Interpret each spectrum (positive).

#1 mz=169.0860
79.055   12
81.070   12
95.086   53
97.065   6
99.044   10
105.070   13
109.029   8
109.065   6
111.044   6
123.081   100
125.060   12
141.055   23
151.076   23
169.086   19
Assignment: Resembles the [M+H]+ spectrum of Terrein (CCCC1CC(=O)C(=O)C1=O, m/z 155.0703); the precursor differs by +CH2. (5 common, 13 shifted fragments) Ion C9H13O3+, neutral C9H12O3. The link is tentative. Retention 113 s.
Peak formulas, by exact mass: m/z 79.055 C6H7+ loss of C3H6O3; m/z 81.070 C6H9+ loss of C3H4O3; m/z 95.086 C7H11+ loss of C2H2O3; m/z 97.065 C6H9O+ loss of C3H4O2; m/z 99.044 C5H7O2+ loss of C4H6O; m/z 105.070 C8H9+ loss of CH2O2 + H2O; m/z 109.029 C6H5O2+ loss of C3H8O; m/z 109.065 C7H9O+ loss of C2H4O2; m/z 111.044 C6H7O2+ loss of C3H6O; m/z 123.081 C8H11O+ loss of CH2O2; m/z 125.060 C7H9O2+ loss of C2H4O; m/z 151.076 C9H11O2+ loss of H2O; m/z 169.086 C9H13O3+ precursor

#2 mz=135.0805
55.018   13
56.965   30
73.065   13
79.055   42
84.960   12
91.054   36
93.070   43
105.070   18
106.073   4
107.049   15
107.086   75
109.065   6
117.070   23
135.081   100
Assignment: Composition C9H11O+; not identified further. Retention 114 s.
Peak formulas, by exact mass: m/z 55.018 C3H3O+ loss of C6H8; m/z 79.055 C6H7+ loss of C3H4O; m/z 91.054 C7H7+ loss of C2H4O; m/z 93.070 C7H9+ loss of C2H2O; m/z 105.070 C8H9+ loss of CH2O; m/z 107.049 C7H7O+ loss of C2H4; m/z 107.086 C8H11+ loss of CO; m/z 109.065 C7H9O+ loss of C2H2; m/z 117.070 C9H9+ loss of H2O; m/z 135.081 C9H11O+ precursor

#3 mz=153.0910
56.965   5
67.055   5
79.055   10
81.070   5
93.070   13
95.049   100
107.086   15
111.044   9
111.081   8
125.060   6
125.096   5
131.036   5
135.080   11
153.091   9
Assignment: Composition C9H13O2+; not identified further. Retention 115 s.
Peak formulas, by exact mass: m/z 67.055 C5H7+ loss of C4H6O2; m/z 79.055 C6H7+ loss of C3H6O2; m/z 81.070 C6H9+ loss of C3H4O2; m/z 93.070 C7H9+ loss of C2H4O2; m/z 95.049 C6H7O+ loss of C3H6O; m/z 107.086 C8H11+ loss of CH2O2; m/z 111.044 C6H7O2+ loss of C3H6; m/z 111.081 C7H11O+ loss of C2H2O; m/z 125.060 C7H9O2+ loss of C2H4; m/z 125.096 C8H13O+ loss of CO; m/z 135.080 C9H11O+ loss of H2O; m/z 153.091 C9H13O2+ precursor

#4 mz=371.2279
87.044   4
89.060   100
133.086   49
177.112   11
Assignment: [M+H]+ of C16H34O9: Octaethylene glycol, OCCOCCOCCOCCOCCOCCOCCOCCO. Likely class: Organooxygen compounds. Retention 117 s.
Candidates for C16H34O9 [M+H]+, with the chance of each: Octaethylene glycol, OCCOCCOCCOCCOCCOCCOCCOCCO: 92%; other: 8%
Peak formulas, by exact mass: m/z 89.060 C4H9O2+ (*CCOCCO); m/z 133.086 C6H13O3+ (*CCOCCOCCO); m/z 177.112 C8H17O4+ (*CCOCCOCCOCCO)

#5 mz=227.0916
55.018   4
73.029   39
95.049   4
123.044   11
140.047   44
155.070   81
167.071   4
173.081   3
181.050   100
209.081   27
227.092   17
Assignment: Ion C11H15O5+, likely [M+H]+ of C11H14O5; structure open. Likely class: Organooxygen compounds. Retention 118 s.
Candidates for C11H14O5 [M+H]+, with the chance of each: COc1cc(C(=O)CCO)cc(OC)c1O: 44%; COc1cc(C(=O)CCO)cc(CO)c1O: 3%; other: 53%
Peak formulas, by exact mass: m/z 55.018 C3H3O+ loss of C8H12O4; m/z 73.029 C3H5O2+ loss of C8H10O3; m/z 123.044 C7H7O2+ loss of C4H8O3; m/z 140.047 C7H8O3+•; m/z 155.070 C8H11O3+ loss of C3H4O2; m/z 167.071 C9H11O3+ loss of C2H4O2; m/z 181.050 C9H9O4+ loss of C2H6O; m/z 209.081 C11H13O4+ loss of H2O; m/z 227.092 C11H15O5+ precursor

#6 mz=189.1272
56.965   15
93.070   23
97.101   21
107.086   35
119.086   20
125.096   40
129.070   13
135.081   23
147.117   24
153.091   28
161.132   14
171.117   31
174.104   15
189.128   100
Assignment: Composition C13H17O+; not identified further. Retention 118 s.
Peak formulas, by exact mass: m/z 93.070 C7H9+ loss of C6H8O; m/z 97.101 C7H13+ loss of C6H4O; m/z 107.086 C8H11+ loss of C5H6O; m/z 119.086 C9H11+ loss of C4H6O; m/z 125.096 C8H13O+ loss of C5H4; m/z 129.070 C10H9+ loss of C3H8O; m/z 135.081 C9H11O+ loss of C4H6; m/z 147.117 C11H15+ loss of C2H2O; m/z 161.132 C12H17+ loss of CO; m/z 171.117 C13H15+ loss of H2O; m/z 174.104 C12H14O+•; m/z 189.128 C13H17O+ precursor

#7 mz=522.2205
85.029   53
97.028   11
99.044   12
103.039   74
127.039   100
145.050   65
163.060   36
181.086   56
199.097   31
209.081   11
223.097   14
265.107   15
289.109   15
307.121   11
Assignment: Ion C22H36NO13+, likely [M+NH4]+ of C22H32O13; structure open. Retention 119 s.
Peak formulas, by exact mass: m/z 85.029 C4H5O2+; m/z 97.028 C5H5O2+; m/z 99.044 C5H7O2+; m/z 103.039 C4H7O3+; m/z 127.039 C6H7O3+; m/z 145.050 C6H9O4+; m/z 163.060 C6H11O5+; m/z 181.086 C10H13O3+; m/z 199.097 C10H15O4+; m/z 209.081 C11H13O4+; m/z 223.097 C12H15O4+; m/z 265.107 C14H17O5+

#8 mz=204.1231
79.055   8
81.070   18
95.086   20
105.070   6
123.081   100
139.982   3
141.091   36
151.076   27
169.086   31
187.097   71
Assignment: Composition C9H18NO4+; not identified further. Retention 120 s.
Peak formulas, by exact mass: m/z 79.055 C6H7+ loss of C3H11NO4; m/z 81.070 C6H9+ loss of C3H9NO4; m/z 95.086 C7H11+ loss of C2H7NO4; m/z 105.070 C8H9+ loss of CH9NO4; m/z 123.081 C8H11O+ loss of CH7NO3; m/z 141.091 C8H13O2+ loss of CH5NO2; m/z 151.076 C9H11O2+ loss of 2 H2O + NH3; m/z 169.086 C9H13O3+ loss of H2O + NH3; m/z 187.097 C9H15O4+ loss of NH3

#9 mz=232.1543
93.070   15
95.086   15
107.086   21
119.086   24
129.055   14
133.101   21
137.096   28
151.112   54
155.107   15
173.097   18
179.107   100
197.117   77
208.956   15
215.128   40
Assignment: Composition C11H22NO4+; not identified further. Retention 122 s.
Peak formulas, by exact mass: m/z 93.070 C7H9+ loss of C4H13NO4; m/z 95.086 C7H11+ loss of C4H11NO4; m/z 107.086 C8H11+ loss of C3H11NO4; m/z 119.086 C9H11+ loss of C2H11NO4; m/z 129.055 C6H9O3+ loss of C5H13NO; m/z 133.101 C10H13+ loss of CH9NO4; m/z 137.096 C9H13O+ loss of C2H9NO3; m/z 151.112 C10H15O+ loss of CH7NO3; m/z 155.107 C9H15O2+ loss of C2H7NO2; m/z 179.107 C11H15O2+ loss of 2 H2O + NH3; m/z 197.117 C11H17O3+ loss of H2O + NH3; m/z 215.128 C11H19O4+ loss of NH3

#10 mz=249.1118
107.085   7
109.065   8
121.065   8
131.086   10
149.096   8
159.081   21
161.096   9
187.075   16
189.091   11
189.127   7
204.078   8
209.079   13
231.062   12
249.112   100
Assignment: Composition C14H17O4+; not identified further. Retention 123 s.
Peak formulas, by exact mass: m/z 107.085 C8H11+ loss of C6H6O4; m/z 109.065 C7H9O+ loss of C7H8O3; m/z 121.065 C8H9O+ loss of C6H8O3; m/z 131.086 C10H11+ loss of C4H6O4; m/z 149.096 C10H13O+ loss of C4H4O3; m/z 159.081 C11H11O+ loss of C3H6O3; m/z 161.096 C11H13O+ loss of C3H4O3; m/z 187.075 C12H11O2+ loss of C2H6O2; m/z 189.091 C12H13O2+ loss of C2H4O2; m/z 204.078 C12H12O3+•; m/z 249.112 C14H17O4+ precursor

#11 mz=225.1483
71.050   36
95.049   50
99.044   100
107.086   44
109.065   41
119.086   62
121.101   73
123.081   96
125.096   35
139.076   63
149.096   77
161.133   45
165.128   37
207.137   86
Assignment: Composition C13H21O3+; not identified further. Retention 123 s.
Peak formulas, by exact mass: m/z 71.050 C4H7O+ loss of C9H14O2; m/z 95.049 C6H7O+ loss of C7H14O2; m/z 99.044 C5H7O2+ loss of C8H14O; m/z 107.086 C8H11+ loss of C5H10O3; m/z 109.065 C7H9O+ loss of C6H12O2; m/z 119.086 C9H11+ loss of C4H10O3; m/z 121.101 C9H13+ loss of C4H8O3; m/z 123.081 C8H11O+ loss of C5H10O2; m/z 125.096 C8H13O+ loss of C5H8O2; m/z 139.076 C8H11O2+ loss of C5H10O; m/z 149.096 C10H13O+ loss of C3H8O2; m/z 161.133 C12H17+ loss of CH2O2 + H2O; m/z 165.128 C11H17O+ loss of C2H4O2; m/z 207.137 C13H19O2+ loss of H2O

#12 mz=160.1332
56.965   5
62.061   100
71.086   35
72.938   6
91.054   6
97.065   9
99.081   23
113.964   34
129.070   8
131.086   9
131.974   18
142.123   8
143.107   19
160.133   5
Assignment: Composition C8H18NO2+; not identified further. Likely class: Organonitrogen compounds. Retention 125 s.
Peak formulas, by exact mass: m/z 62.061 C2H8NO+ loss of C6H10O; m/z 71.086 C5H11+ loss of C3H7NO2; m/z 97.065 C6H9O+ loss of C2H9NO; m/z 99.081 C6H11O+ loss of C2H7NO; m/z 142.123 C8H16NO+ loss of H2O; m/z 143.107 C8H15O2+ loss of NH3; m/z 160.133 C8H18NO2+ precursor

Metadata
Source: Homo sapiens
Instrument: Q Exactive
Sample: material: arm skin; extract: ethanol-water (9:1); method: C18 positive ESI, Q Exactive; clinical group: healthy
Study: Amerindians UrbanizationGradient
